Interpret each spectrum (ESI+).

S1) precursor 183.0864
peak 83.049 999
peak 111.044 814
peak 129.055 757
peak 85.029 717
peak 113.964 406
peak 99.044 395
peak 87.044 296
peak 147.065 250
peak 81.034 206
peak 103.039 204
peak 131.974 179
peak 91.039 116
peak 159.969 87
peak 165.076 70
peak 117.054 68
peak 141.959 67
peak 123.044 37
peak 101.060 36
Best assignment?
Composition C6H15O6+; not identified further. Likely class: Organooxygen compounds. tR 1.1 min.
Peak formulas, by exact mass: m/z 165.076 C6H13O5+ (loss of H2O); m/z 147.065 C6H11O4+ (loss of 2 H2O); m/z 129.055 C6H9O3+ (loss of 3 H2O); m/z 117.054 C5H9O3+ (loss of CH6O3); m/z 111.044 C6H7O2+ (loss of H8O4); m/z 103.039 C4H7O3+ (loss of C2H8O3); m/z 99.044 C5H7O2+ (loss of CH8O4); m/z 91.039 C3H7O3+ (loss of C3H8O3); m/z 87.044 C4H7O2+ (loss of C2H8O4); m/z 85.029 C4H5O2+ (loss of C2H10O4); m/z 83.049 C5H7O+ (loss of CH8O5); m/z 81.034 C5H5O+ (loss of CH10O5)

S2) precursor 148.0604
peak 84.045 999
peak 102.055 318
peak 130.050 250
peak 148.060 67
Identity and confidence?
Composition C5H10NO4+; not identified further. tR 1.2 min.
Peak formulas, by exact mass: m/z 148.060 C5H10NO4+ (precursor); m/z 130.050 C5H8NO3+ (loss of H2O); m/z 102.055 C4H8NO2+ (loss of CH2O2); m/z 84.045 C4H6NO+ (loss of CH2O2 + H2O)

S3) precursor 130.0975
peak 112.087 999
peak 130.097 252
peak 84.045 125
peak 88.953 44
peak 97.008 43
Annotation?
Composition C5H12N3O+; not identified further. tR 1.2 min.
Ranked candidates for C5H11N3O [M+H]+: 4-guanidinobutanal, N=C(N)NCCCC=O: 0.25; 2-hydroxypyrrolidine-1-carboximidamide, N=C(N)N1CCCC1O: 0.09; CN1C(N)=NCCC1O (in silico): 0.04; 2-(4,5-dihydro-1H-imidazol-2-ylamino)ethanol, OCCNC1=NCCN1: 0.04; 2-(2-amino-4,5-dihydroimidazol-1-yl)ethanol, NC1=NCCN1CCO: 0.04; other: 0.54
Peak formulas, by exact mass: m/z 130.097 C5H12N3O+ (precursor); m/z 112.087 C5H10N3+ (loss of H2O); m/z 84.045 C4H6NO+ (loss of CH6N2)

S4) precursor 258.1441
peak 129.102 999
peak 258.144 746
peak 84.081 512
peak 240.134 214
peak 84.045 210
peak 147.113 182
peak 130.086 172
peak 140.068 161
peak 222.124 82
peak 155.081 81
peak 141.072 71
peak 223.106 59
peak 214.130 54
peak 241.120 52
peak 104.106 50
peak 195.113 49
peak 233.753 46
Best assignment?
Composition C11H20N3O4+; not identified further. tR 1.2 min.
Peak formulas, by exact mass: m/z 258.144 C11H20N3O4+ (precursor); m/z 241.120 C11H17N2O4+ (loss of NH3); m/z 240.134 C11H18N3O3+ (loss of H2O); m/z 223.106 C11H15N2O3+ (loss of H2O + NH3); m/z 222.124 C11H16N3O2+ (loss of 2 H2O); m/z 195.113 C10H15N2O2+ (loss of CH5NO2); m/z 155.081 C7H11N2O2+ (loss of C4H9NO2); m/z 147.113 C6H15N2O2+ (loss of C5H5NO2); m/z 130.086 C6H12NO2+ (loss of C5H8N2O2); m/z 129.102 C6H13N2O+ (loss of C5H7NO3); m/z 104.106 C5H14NO+ (loss of C6H6N2O3); m/z 84.081 C5H10N+ (loss of C6H10N2O4); m/z 84.045 C4H6NO+ (loss of C7H14N2O3)

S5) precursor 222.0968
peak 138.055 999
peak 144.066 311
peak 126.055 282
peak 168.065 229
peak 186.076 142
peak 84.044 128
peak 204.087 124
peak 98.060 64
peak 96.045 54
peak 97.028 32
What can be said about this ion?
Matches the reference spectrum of N-acetylglucosamine. Formula C8H15NO6, ion [M+H]+, structure CC(=O)NC1C(O)OC(CO)C(O)C1O. The spectrum does not separate it from N-Acetyl-D-Mannosamine (CC(=O)NC(C=O)C(O)C(O)C(O)CO). tR 1.2 min.
Peak formulas, by exact mass: m/z 204.087 C8H14NO5+ (loss of H2O); m/z 186.076 C8H12NO4+ (loss of 2 H2O); m/z 168.065 C8H10NO3+ (loss of 3 H2O); m/z 144.066 C6H10NO3+ (loss of C2H6O3); m/z 138.055 C7H8NO2+ (loss of CH8O4); m/z 126.055 C6H8NO2+ (loss of C2H8O4); m/z 98.060 C5H8NO+ (loss of C3H8O5); m/z 97.028 C5H5O2+ (loss of C3H11NO4); m/z 96.045 C5H6NO+ (loss of C3H10O5); m/z 84.044 C4H6NO+ (loss of C4H10O5)

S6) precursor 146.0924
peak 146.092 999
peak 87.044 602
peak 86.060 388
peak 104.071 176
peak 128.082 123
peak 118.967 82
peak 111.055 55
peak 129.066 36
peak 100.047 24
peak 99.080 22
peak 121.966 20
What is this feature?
4-guanidinobutanoic acid, C5H11N3O2, [M+H]+, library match (level 2). SMILES O=C(O)CCCNC(=N)N. tR 1.3 min.
Peak formulas, by exact mass: m/z 146.092 C5H12N3O2+ (precursor); m/z 129.066 C5H9N2O2+ (loss of NH3); m/z 128.082 C5H10N3O+ (loss of H2O); m/z 111.055 C5H7N2O+ (loss of H2O + NH3); m/z 104.071 C4H10NO2+ (loss of CH2N2); m/z 87.044 C4H7O2+ (piece *CCCC(=O)O); m/z 86.060 C4H8NO+ (loss of CH4N2O)

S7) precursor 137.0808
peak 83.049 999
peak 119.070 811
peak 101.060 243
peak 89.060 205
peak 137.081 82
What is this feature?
Ion C5H13O4+, likely [M+H]+ of C5H12O4; structure open. tR 1.3 min.
Ranked candidates for C5H12O4 [M+H]+: Pentaerythritol, OCC(CO)(CO)CO: 0.41; 2-Methylerythritol, CC(O)(CO)C(O)CO: 0.12; 2-Deoxy-erythro-pentitol, OCCC(O)C(O)CO: 0.07; 2-(hydroxymethyl)-2-methylpropane-1,1,3-triol, CC(CO)(CO)C(O)O: 0.06; 3-deoxyarabinitol, OCC(O)CC(O)CO: 0.05; other: 0.29
Peak formulas, by exact mass: m/z 137.081 C5H13O4+ (precursor); m/z 119.070 C5H11O3+ (loss of H2O); m/z 101.060 C5H9O2+ (loss of 2 H2O); m/z 89.060 C4H9O2+ (loss of CH4O2); m/z 83.049 C5H7O+ (loss of 3 H2O)

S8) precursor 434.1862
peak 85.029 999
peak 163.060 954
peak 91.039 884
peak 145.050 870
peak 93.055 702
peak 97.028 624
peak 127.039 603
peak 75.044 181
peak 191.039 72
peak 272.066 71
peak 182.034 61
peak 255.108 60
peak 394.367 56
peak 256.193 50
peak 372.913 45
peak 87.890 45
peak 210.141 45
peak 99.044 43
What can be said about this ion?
Ion C15H32NO13+, likely [M+NH4]+ of C15H28O13; structure open. tR 1.3 min.
Ranked candidates for C15H28O13 [M+NH4]+: OCC(O)COC1OC(COC2OC(CO)C(O)C(O)C2O)C(O)C(O)C1O: 0.09; OCC1OC(OCC(O)COC2OC(CO)C(O)C(O)C2O)C(O)C(O)C1O: 0.05; 2-(D-glucopyranosyloxy)-3-hydroxypropyl D-galactopyranoside, OCC(COC1OC(CO)C(O)C(O)C1O)OC1OC(CO)C(O)C(O)C1O: 0.04; other: 0.82
Peak formulas, by exact mass: m/z 255.108 C9H19O8+ (loss of C6H13NO5); m/z 163.060 C6H11O5+; m/z 145.050 C6H9O4+; m/z 127.039 C6H7O3+; m/z 99.044 C5H7O2+; m/z 97.028 C5H5O2+; m/z 93.055 C3H9O3+; m/z 91.039 C3H7O3+; m/z 85.029 C4H5O2+; m/z 75.044 C3H7O2+

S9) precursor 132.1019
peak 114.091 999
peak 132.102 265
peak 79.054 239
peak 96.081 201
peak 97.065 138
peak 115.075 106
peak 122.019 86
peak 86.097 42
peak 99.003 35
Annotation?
Ion C6H14NO2+, likely [M+H]+ of C6H13NO2; structure open. tR 1.4 min.
Ranked candidates for C6H13NO2 [M+H]+: Aminocaproic acid, NCCCCCC(=O)O: 0.23; NCCCCC(O)C=O (in silico): 0.04; other: 0.73
Peak formulas, by exact mass: m/z 132.102 C6H14NO2+ (precursor); m/z 115.075 C6H11O2+ (loss of NH3); m/z 114.091 C6H12NO+ (loss of H2O); m/z 97.065 C6H9O+ (loss of H2O + NH3); m/z 96.081 C6H10N+ (loss of 2 H2O); m/z 86.097 C5H12N+ (loss of CH2O2); m/z 79.054 C6H7+ (loss of 2 H2O + NH3)

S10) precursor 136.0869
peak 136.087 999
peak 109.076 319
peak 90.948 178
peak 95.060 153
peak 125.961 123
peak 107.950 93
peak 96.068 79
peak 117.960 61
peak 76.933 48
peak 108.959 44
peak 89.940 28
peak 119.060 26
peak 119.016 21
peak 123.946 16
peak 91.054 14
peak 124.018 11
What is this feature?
Composition C7H10N3+; not identified further. tR 1.4 min.
Peak formulas, by exact mass: m/z 136.087 C7H10N3+ (precursor); m/z 119.060 C7H7N2+ (loss of NH3); m/z 109.076 C6H9N2+ (loss of HCN); m/z 95.060 C5H7N2+ (loss of C2H3N)

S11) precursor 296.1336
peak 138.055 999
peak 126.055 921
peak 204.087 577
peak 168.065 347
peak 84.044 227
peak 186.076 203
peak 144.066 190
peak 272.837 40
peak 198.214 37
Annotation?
Ion C11H22NO8+, likely [M+H]+ of C11H21NO8; structure open. tR 1.4 min.
Peak formulas, by exact mass: m/z 204.087 C8H14NO5+ (loss of C3H8O3); m/z 186.076 C8H12NO4+ (loss of C3H10O4); m/z 168.065 C8H10NO3+ (loss of C3H12O5); m/z 144.066 C6H10NO3+ (loss of C5H12O5); m/z 138.055 C7H8NO2+ (loss of C4H14O6); m/z 126.055 C6H8NO2+ (loss of C5H14O6); m/z 84.044 C4H6NO+

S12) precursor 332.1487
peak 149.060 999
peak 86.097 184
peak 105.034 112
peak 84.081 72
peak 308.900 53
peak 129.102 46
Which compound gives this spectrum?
Composition C18H22NO5+; not identified further. tR 1.4 min.
Ranked candidates for C18H18O5 [M+NH4]+: Diethylene glycol dibenzoate, O=C(OCCOCCOC(=O)c1ccccc1)c1ccccc1: 0.11; other: 0.89
Peak formulas, by exact mass: m/z 149.060 C9H9O2+ (loss of C9H13NO3); m/z 105.034 C7H5O+; m/z 86.097 C5H12N+; m/z 84.081 C5H10N+

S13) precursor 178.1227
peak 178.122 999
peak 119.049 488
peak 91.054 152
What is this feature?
Composition C11H16NO+; not identified further. tR 1.5 min.
Peak formulas, by exact mass: m/z 178.122 C11H16NO+ (precursor); m/z 119.049 C8H7O+ (loss of C3H9N); m/z 91.054 C7H7+ (loss of C4H9NO)

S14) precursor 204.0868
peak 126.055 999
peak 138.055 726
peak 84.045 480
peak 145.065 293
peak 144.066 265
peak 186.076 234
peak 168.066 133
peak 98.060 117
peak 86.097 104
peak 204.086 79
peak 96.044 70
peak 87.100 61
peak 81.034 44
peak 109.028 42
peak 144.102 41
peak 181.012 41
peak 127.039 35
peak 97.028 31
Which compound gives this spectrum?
Composition C8H14NO5+; not identified further. Co-elutes with S11, which gives this ion as a fragment: possibly formed in the source. tR 1.5 min.
Peak formulas, by exact mass: m/z 204.086 C8H14NO5+ (precursor); m/z 186.076 C8H12NO4+ (loss of H2O); m/z 168.066 C8H10NO3+ (loss of 2 H2O); m/z 144.066 C6H10NO3+ (loss of C2H4O2); m/z 138.055 C7H8NO2+ (loss of CH6O3); m/z 126.055 C6H8NO2+ (loss of C2H6O3); m/z 109.028 C6H5O2+ (loss of C2H9NO3); m/z 98.060 C5H8NO+ (loss of C3H6O4); m/z 96.044 C5H6NO+ (loss of C3H8O4); m/z 86.097 C5H12N+ (loss of C3H2O5); m/z 84.045 C4H6NO+ (loss of C4H8O4); m/z 81.034 C5H5O+ (loss of C3H9NO4)

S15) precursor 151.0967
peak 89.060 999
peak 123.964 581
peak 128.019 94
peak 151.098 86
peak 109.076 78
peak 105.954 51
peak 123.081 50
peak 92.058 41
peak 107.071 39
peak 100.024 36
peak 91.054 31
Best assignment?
Ion C6H15O4+, likely [M+H]+ of C6H14O4; structure open. tR 1.5 min.
Ranked candidates for C6H14O4 [M+H]+: Triethylene glycol, OCCOCCOCCO: 0.52; other: 0.48
Peak formulas, by exact mass: m/z 151.098 C6H15O4+ (precursor); m/z 89.060 C4H9O2+ (loss of C2H6O2)

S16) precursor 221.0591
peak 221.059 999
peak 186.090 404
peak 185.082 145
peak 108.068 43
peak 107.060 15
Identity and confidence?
Ion C10H10ClN4+, likely [M+H]+ of C10H9ClN4; structure open. tR 1.5 min.
Ranked candidates for C10H9ClN4 [M+H]+: 4-N-(6-chloropyridazin-3-yl)benzene-1,4-diamine, Nc1ccc(Nc2ccc(Cl)nn2)cc1: 0.15; 4-N-(5-chloropyrimidin-2-yl)benzene-1,4-diamine, Nc1ccc(Nc2ncc(Cl)cn2)cc1: 0.04; Nc1ccc(Nc2nccc(Cl)n2)cc1 (in silico): 0.03; other: 0.78
Peak formulas, by exact mass: m/z 221.059 C10H10ClN4+ (precursor); m/z 186.090 C10H10N4+•; m/z 185.082 C10H9N4+ (loss of HCl); m/z 108.068 C6H8N2+•

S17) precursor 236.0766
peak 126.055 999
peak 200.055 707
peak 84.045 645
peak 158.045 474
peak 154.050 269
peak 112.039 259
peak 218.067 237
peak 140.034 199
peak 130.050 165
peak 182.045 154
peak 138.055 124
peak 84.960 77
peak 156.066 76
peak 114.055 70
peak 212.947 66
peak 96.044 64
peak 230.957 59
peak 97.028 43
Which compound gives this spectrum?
Ion C8H14NO7+, likely [M+H]+ of C8H13NO7; structure open. tR 2.4 min.
Ranked candidates for C8H13NO7 [M+H]+: N-Acetyltalosaminuronic acid, CC(=O)NC1C(O)OC(C(=O)O)C(O)C1O: 0.21; 5-acetamido-2,3,4-trihydroxy-6-oxohexanoic acid, CC(=O)NC(C=O)C(O)C(O)C(O)C(=O)O: 0.07; 6-acetamido-3,4,6-trihydroxyoxane-2-carboxylic acid, CC(=O)NC1(O)CC(O)C(O)C(C(=O)O)O1: 0.04; other: 0.68
Peak formulas, by exact mass: m/z 218.067 C8H12NO6+ (loss of H2O); m/z 200.055 C8H10NO5+ (loss of 2 H2O); m/z 182.045 C8H8NO4+ (loss of 3 H2O); m/z 158.045 C6H8NO4+ (loss of C2H6O3); m/z 156.066 C7H10NO3+ (loss of CH4O4); m/z 154.050 C7H8NO3+ (loss of CH6O4); m/z 140.034 C6H6NO3+ (loss of C2H8O4); m/z 138.055 C7H8NO2+ (loss of CH6O5); m/z 130.050 C5H8NO3+ (loss of C3H6O4); m/z 126.055 C6H8NO2+ (loss of C2H6O5); m/z 114.055 C5H8NO2+ (loss of C3H6O5); m/z 112.039 C5H6NO2+ (loss of C3H8O5); m/z 97.028 C5H5O2+ (loss of C3H9NO5); m/z 96.044 C5H6NO+ (loss of C3H8O6); m/z 84.045 C4H6NO+ (loss of C4H8O6)

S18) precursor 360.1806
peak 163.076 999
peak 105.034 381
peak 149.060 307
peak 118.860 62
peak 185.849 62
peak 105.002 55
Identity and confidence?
Ion C20H26NO5+, likely [M+NH4]+ of C20H22O5; structure open. tR 2.6 min.
Ranked candidates for C20H22O5 [M+NH4]+: Di(propylene glycol) dibenzoate, CC(COCC(C)OC(=O)c1ccccc1)OC(=O)c1ccccc1: 0.30; 2-(2-benzoyloxypropoxy)propyl benzoate, CC(COC(=O)c1ccccc1)OCC(C)OC(=O)c1ccccc1: 0.14; 3-(3-benzoyloxypropoxy)propyl benzoate, O=C(OCCCOCCCOC(=O)c1ccccc1)c1ccccc1: 0.08; 2-(1-benzoyloxypropan-2-yloxy)propyl benzoate, CC(COC(=O)c1ccccc1)OC(C)COC(=O)c1ccccc1: 0.07; other: 0.41
Peak formulas, by exact mass: m/z 163.076 C10H11O2+ (loss of C10H15NO3); m/z 149.060 C9H9O2+; m/z 105.034 C7H5O+

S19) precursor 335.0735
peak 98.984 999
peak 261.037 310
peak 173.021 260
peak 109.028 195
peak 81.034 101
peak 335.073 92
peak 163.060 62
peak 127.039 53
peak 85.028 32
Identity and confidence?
Ion C9H20O11P+, likely [M+H]+ of C9H19O11P; structure open. tR 4.0 min.
Ranked candidates for C9H19O11P [M+H]+: Glycerylphosphoinositol, O=P(O)(OCC(O)CO)OC1C(O)C(O)C(O)C(O)C1O: 0.39; O=P(O)(OCC(O)CO)OC1OC(CO)C(O)C(O)C1O: 0.04; O=P(O)(OC(CO)CO)OC1C(O)C(O)C(O)C(O)C1O (in silico): 0.03; other: 0.54
Peak formulas, by exact mass: m/z 335.073 C9H20O11P+ (precursor); m/z 261.037 C6H14O9P+ (loss of C3H6O2); m/z 173.021 C3H10O6P+ (loss of C6H10O5); m/z 163.060 C6H11O5+ (loss of C3H9O6P); m/z 127.039 C6H7O3+; m/z 109.028 C6H5O2+; m/z 98.984 H4O4P+; m/z 81.034 C5H5O+

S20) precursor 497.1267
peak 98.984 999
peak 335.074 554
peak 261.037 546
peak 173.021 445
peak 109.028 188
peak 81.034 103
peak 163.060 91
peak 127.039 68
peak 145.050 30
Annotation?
Ion C15H30O16P+, likely [M+H]+ of C15H29O16P; structure open. tR 4.0 min.
Ranked candidates for C15H29O16P [M+H]+: O=P(O)(OCC(O)CO)OC1C(O)C(O)C(O)C(O)C1OC1OC(CO)C(O)C(O)C1O (in silico): 0.10; O=P(O)(OCC(CO)OC1OC(CO)C(O)C(O)C1O)OC1C(O)C(O)C(O)C(O)C1O (in silico): 0.03; other: 0.87
Peak formulas, by exact mass: m/z 335.074 C9H20O11P+ (loss of C6H10O5); m/z 261.037 C6H14O9P+; m/z 173.021 C3H10O6P+; m/z 163.060 C6H11O5+; m/z 127.039 C6H7O3+; m/z 109.028 C6H5O2+; m/z 98.984 H4O4P+; m/z 81.034 C5H5O+

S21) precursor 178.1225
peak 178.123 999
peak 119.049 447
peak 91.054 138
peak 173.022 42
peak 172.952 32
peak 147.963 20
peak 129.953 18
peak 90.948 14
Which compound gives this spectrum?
Composition C11H16NO+; not identified further. tR 5.2 min.
Ranked candidates for C11H16NO [M]+: trimethyl(phenacyl)azanium, C[N+](C)(C)CC(=O)c1ccccc1: 0.39; other: 0.61
Peak formulas, by exact mass: m/z 178.123 C11H16NO+ (precursor); m/z 119.049 C8H7O+ (loss of C3H9N); m/z 91.054 C7H7+ (loss of C4H9NO)

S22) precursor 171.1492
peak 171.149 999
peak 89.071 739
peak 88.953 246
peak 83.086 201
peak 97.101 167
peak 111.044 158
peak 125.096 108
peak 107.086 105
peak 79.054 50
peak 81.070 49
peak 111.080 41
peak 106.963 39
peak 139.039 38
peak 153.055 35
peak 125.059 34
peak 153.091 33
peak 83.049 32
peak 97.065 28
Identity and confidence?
Ion C9H19N2O+, likely [M+H]+ of C9H18N2O; structure open. tR 5.3 min.
Peak formulas, by exact mass: m/z 171.149 C9H19N2O+ (precursor); m/z 125.096 C8H13O+ (loss of CH6N2); m/z 111.080 C7H11O+ (loss of C2H8N2); m/z 107.086 C8H11+ (loss of CH8N2O); m/z 97.101 C7H13+ (loss of C2H6N2O); m/z 89.071 C3H9N2O+ (loss of C6H10); m/z 83.086 C6H11+ (loss of C3H8N2O); m/z 83.049 C5H7O+ (loss of C4H12N2); m/z 81.070 C6H9+ (loss of C3H10N2O); m/z 79.054 C6H7+ (loss of C3H12N2O)

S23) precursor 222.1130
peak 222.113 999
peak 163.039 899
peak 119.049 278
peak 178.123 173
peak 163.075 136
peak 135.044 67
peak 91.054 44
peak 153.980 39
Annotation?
Composition C12H16NO3+; not identified further. tR 5.4 min.
Peak formulas, by exact mass: m/z 222.113 C12H16NO3+ (precursor); m/z 178.123 C11H16NO+ (loss of CO2); m/z 163.075 C10H11O2+ (loss of C2H5NO); m/z 163.039 C9H7O3+ (loss of C3H9N); m/z 135.044 C8H7O2+ (loss of C4H9NO); m/z 119.049 C8H7O+ (loss of C4H9NO2); m/z 91.054 C7H7+ (loss of C5H9NO3)

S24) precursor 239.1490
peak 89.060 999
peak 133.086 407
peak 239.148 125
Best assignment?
Composition C10H23O6+; not identified further. Possibly formed in the source. tR 5.5 min.
Peak formulas, by exact mass: m/z 239.148 C10H23O6+ (precursor); m/z 133.086 C6H13O3+ (loss of C4H10O3); m/z 89.060 C4H9O2+ (loss of C6H14O4)

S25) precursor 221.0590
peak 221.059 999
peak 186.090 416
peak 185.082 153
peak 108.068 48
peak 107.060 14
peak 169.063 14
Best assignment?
Ion C10H10ClN4+, likely [M+H]+ of C10H9ClN4; structure open. tR 5.6 min.
Ranked candidates for C10H9ClN4 [M+H]+: 4-N-(6-chloropyridazin-3-yl)benzene-1,4-diamine, Nc1ccc(Nc2ccc(Cl)nn2)cc1: 0.15; 4-N-(5-chloropyrimidin-2-yl)benzene-1,4-diamine, Nc1ccc(Nc2ncc(Cl)cn2)cc1: 0.04; Nc1ccc(Nc2nccc(Cl)n2)cc1 (in silico): 0.03; other: 0.78
Peak formulas, by exact mass: m/z 221.059 C10H10ClN4+ (precursor); m/z 186.090 C10H10N4+•; m/z 185.082 C10H9N4+ (loss of HCl); m/z 108.068 C6H8N2+•

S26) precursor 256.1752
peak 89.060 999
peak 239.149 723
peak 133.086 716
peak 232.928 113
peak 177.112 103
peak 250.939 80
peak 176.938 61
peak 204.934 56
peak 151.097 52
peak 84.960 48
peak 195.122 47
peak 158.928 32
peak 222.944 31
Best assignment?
[M+NH4]+ of C10H22O6: pentaethylene glycol, OCCOCCOCCOCCOCCO. tR 6.0 min.
Ranked candidates for C10H22O6 [M+NH4]+: pentaethylene glycol, OCCOCCOCCOCCOCCO: 0.90; other: 0.10
Peak formulas, by exact mass: m/z 239.149 C10H23O6+ (loss of NH3); m/z 195.122 C8H19O5+ (piece *OCCOCCOCCOCCO); m/z 177.112 C8H17O4+ (piece *CCOCCOCCOCCO); m/z 151.097 C6H15O4+ (piece *OCCOCCOCCO); m/z 133.086 C6H13O3+ (piece *CCOCCOCCO); m/z 89.060 C4H9O2+ (piece *CCOCCO)

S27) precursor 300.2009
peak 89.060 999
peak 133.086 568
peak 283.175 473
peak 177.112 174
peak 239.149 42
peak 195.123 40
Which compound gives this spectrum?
[M+NH4]+ of C12H26O7: Hexaethylene glycol, OCCOCCOCCOCCOCCOCCO. Likely class: Organooxygen compounds. tR 6.0 min.
Ranked candidates for C12H26O7 [M+NH4]+: Hexaethylene glycol, OCCOCCOCCOCCOCCOCCO: 0.95; other: 0.05
Peak formulas, by exact mass: m/z 283.175 C12H27O7+ (loss of NH3); m/z 239.149 C10H23O6+ (piece *OCCOCCOCCOCCOCCO); m/z 195.123 C8H19O5+ (piece *OCCOCCOCCOCCO); m/z 133.086 C6H13O3+ (piece *CCOCCOCCO); m/z 89.060 C4H9O2+ (piece *CCOCCO)

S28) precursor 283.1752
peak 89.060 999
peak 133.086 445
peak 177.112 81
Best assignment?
Level 2: Hexaethylene glycol | C12H26O7 | [M+H]+ | OCCOCCOCCOCCOCCOCCO. tR 6.2 min.
Peak formulas, by exact mass: m/z 177.112 C8H17O4+ (piece *CCOCCOCCOCCO); m/z 133.086 C6H13O3+ (piece *CCOCCOCCO); m/z 89.060 C4H9O2+ (piece *CCOCCO)

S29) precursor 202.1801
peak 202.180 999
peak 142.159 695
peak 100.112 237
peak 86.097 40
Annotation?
Ion C11H24NO2+, likely [M+H]+ of C11H23NO2; structure open. tR 6.3 min.
Peak formulas, by exact mass: m/z 202.180 C11H24NO2+ (precursor); m/z 142.159 C9H20N+ (loss of C2H4O2); m/z 100.112 C6H14N+ (loss of C5H10O2); m/z 86.097 C5H12N+ (loss of C6H12O2)
